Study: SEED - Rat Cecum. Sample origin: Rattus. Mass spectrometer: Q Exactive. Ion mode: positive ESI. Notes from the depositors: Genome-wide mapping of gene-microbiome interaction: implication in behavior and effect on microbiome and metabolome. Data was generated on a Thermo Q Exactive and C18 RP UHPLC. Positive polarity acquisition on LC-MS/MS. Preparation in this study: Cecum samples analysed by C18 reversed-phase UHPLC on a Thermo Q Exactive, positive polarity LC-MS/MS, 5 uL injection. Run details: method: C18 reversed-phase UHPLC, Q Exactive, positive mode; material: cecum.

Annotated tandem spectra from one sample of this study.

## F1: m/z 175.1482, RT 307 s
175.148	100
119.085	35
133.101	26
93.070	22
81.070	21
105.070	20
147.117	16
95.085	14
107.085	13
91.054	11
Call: Composition C13H19+; not identified further. (p = 1.00).
Fragment ions: 81.070 C6H9+ (C7H10 lost); 91.054 C7H7+ (C6H12 lost); 93.070 C7H9+ (C6H10 lost); 95.085 C7H11+ (C6H8 lost); 105.070 C8H9+ (C5H10 lost); 107.085 C8H11+ (C5H8 lost); 119.085 C9H11+ (C4H8 lost); 133.101 C10H13+ (C3H6 lost); 147.117 C11H15+ (C2H4 lost); 175.148 C13H19+ (precursor)

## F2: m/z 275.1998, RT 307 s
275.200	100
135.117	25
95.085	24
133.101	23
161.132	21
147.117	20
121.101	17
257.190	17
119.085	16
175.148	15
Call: Composition C18H27O2+; not identified further. (p = 1.00).
Fragment ions: 95.085 C7H11+; 119.085 C9H11+; 121.101 C9H13+; 133.101 C10H13+; 135.117 C10H15+; 147.117 C11H15+; 161.132 C12H17+; 175.148 C13H19+; 257.190 C18H25O+ (H2O lost); 275.200 C18H27O2+ (precursor)

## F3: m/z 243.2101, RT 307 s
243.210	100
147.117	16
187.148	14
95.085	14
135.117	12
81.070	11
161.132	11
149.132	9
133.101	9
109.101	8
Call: Composition C18H27+; not identified further. (p = 1.00).
Fragment ions: 81.070 C6H9+; 95.085 C7H11+; 109.101 C8H13+; 133.101 C10H13+; 135.117 C10H15+; 147.117 C11H15+ (C7H12 lost); 149.132 C11H17+ (C7H10 lost); 161.132 C12H17+ (C6H10 lost); 187.148 C14H19+ (C4H8 lost); 243.210 C18H27+ (precursor)

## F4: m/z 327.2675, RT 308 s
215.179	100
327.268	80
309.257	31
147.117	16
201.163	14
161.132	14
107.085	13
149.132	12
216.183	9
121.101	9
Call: Composition C23H35O+; not identified further. (p = 1.00).
Fragment ions: 107.085 C8H11+; 121.101 C9H13+; 147.117 C11H15+; 149.132 C11H17+; 161.132 C12H17+; 201.163 C15H21+; 215.179 C16H23+; 309.257 C23H33+ (H2O lost); 327.268 C23H35O+ (precursor)
Candidates for C23H34O [M+H]+, with the chance of each: 7% C=C1C=CCC23CCC4C(CCC5CC(O)CCC54C)C2CCC13; 6% C#CC(C)C1CCC2C3CC=C4CC(O)CCC4(C)C3CCC12C; 3% CC1CC(O)CC2CCC3=C4CCC5CCCCC5C4=CCC3C12; 84% none of these

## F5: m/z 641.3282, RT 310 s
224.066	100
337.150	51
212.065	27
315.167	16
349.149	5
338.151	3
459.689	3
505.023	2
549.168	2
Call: No confident match or formula.

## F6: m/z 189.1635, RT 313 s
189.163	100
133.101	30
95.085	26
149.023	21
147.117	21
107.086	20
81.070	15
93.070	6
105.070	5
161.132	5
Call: Composition C14H21+; not identified further. (p = 1.00).
Fragment ions: 81.070 C6H9+; 93.070 C7H9+ (C7H12 lost); 95.085 C7H11+ (C7H10 lost); 105.070 C8H9+ (C6H12 lost); 107.086 C8H11+ (C6H10 lost); 133.101 C10H13+ (C4H8 lost); 147.117 C11H15+ (C3H6 lost); 161.132 C12H17+ (C2H4 lost); 189.163 C14H21+ (precursor)

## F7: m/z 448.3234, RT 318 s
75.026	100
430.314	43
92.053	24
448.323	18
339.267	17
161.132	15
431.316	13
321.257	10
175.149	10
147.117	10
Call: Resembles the [M+H-H2O]+ spectrum of Met-HDCA (CSCCC(NC(=O)CCC(C)C1CCC2C3CC(O)C4CC(O)CCC4(C)C3CCC12C)C(=O)O, m/z 506.3299); the precursor differs by -C2H2O2. Ion formula C27H46NO2S+. The link is tentative.
Fragment ions: 75.026 C3H7S+; 92.053 C3H10NS+; 147.117 C11H15+; 161.132 C12H17+; 175.149 C13H19+; 321.257 C24H33+; 339.267 C24H35O+; 430.314 C27H44NOS+ (H2O lost); 448.323 C27H46NO2S+ (precursor)

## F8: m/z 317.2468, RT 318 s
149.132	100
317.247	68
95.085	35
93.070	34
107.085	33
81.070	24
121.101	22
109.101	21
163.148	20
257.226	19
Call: Composition C21H33O2+; not identified further. (p = 1.00).
Fragment ions: 81.070 C6H9+; 93.070 C7H9+; 95.085 C7H11+; 107.085 C8H11+; 109.101 C8H13+; 121.101 C9H13+; 149.132 C11H17+; 163.148 C12H19+; 257.226 C19H29+ (C2H4O2 lost); 317.247 C21H33O2+ (precursor)

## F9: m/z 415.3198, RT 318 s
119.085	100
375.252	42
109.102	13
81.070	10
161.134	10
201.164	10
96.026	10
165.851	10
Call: Composition C27H43O3+; not identified further. (p = 0.93).
Fragment ions: 81.070 C6H9+; 109.102 C8H13+; 119.085 C9H11+; 201.164 C15H21+
Candidates for C27H42O3 [M+H]+, with the chance of each: 14% 25-hydroxy-24-oxocalciol, C=C1CCC(O)CC1=CC=C1CCCC2(C)C1CCC2C(C)CCC(=O)C(C)(C)O; 8% Variecoacetal A, C=C(C)C1CCC2(C)CCC3(C)CC4C(C)CC5(OC)OC(OC)C(=CCC3C12)C45; 3% CC(C)CCCC(C(=O)O)C1CCC2C3CCC4CC(=O)C=CC4(C)C3CCC12C; 75% none of these

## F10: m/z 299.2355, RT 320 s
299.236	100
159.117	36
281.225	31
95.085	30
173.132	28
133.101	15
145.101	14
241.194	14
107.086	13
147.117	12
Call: Composition C21H31O+; not identified further. (p = 1.00).
Fragment ions: 95.085 C7H11+; 107.086 C8H11+; 133.101 C10H13+; 145.101 C11H13+; 147.117 C11H15+; 159.117 C12H15+; 173.132 C13H17+; 241.194 C18H25+ (C3H6O lost); 281.225 C21H29+ (H2O lost); 299.236 C21H31O+ (precursor)

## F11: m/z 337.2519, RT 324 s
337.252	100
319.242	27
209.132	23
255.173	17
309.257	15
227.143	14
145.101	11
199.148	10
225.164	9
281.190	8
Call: Composition C24H33O+; not identified further. (p = 0.90).
Fragment ions: 145.101 C11H13+; 199.148 C15H19+; 209.132 C16H17+; 225.164 C17H21+; 227.143 C16H19O+; 255.173 C18H23O+ (C6H10 lost); 281.190 C20H25O+ (C4H8 lost); 309.257 C23H33+ (CO lost); 319.242 C24H31+ (H2O lost); 337.252 C24H33O+ (precursor)

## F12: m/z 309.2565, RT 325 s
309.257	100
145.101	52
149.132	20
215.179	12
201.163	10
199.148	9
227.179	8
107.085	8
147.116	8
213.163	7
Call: Composition C23H33+; not identified further. May be an in-source fragment. (p = 0.98).
Fragment ions: 107.085 C8H11+; 145.101 C11H13+; 147.116 C11H15+; 149.132 C11H17+; 199.148 C15H19+; 201.163 C15H21+; 213.163 C16H21+ (C7H12 lost); 215.179 C16H23+ (C7H10 lost); 227.179 C17H23+ (C6H10 lost); 309.257 C23H33+ (precursor)
